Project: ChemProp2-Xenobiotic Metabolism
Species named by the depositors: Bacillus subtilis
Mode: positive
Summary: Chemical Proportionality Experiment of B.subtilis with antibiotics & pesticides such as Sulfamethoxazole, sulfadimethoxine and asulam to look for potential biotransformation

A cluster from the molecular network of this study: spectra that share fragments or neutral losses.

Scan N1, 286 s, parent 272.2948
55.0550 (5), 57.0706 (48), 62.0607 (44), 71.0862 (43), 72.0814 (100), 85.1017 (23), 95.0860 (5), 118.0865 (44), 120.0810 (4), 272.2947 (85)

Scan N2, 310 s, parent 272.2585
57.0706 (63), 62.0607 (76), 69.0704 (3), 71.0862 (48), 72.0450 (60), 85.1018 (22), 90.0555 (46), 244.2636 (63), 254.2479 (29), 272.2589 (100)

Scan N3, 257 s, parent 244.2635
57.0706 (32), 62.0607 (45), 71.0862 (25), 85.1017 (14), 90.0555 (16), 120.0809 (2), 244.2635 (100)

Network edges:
N2 vs N3: delta m/z 27.9949, +CO
N1 vs N3: delta m/z 28.0313, +C2H4

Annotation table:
N2: Level 3: NAE 14:0 | C16H33NO2 | [M+H]+. The spectrum gives chain length, not branching or attachment site.
N3: Likely formula C15H33NO ([M+H]+, ion C15H34NO+).
N1: Likely formula C17H37NO ([M+H]+, ion C17H38NO+).
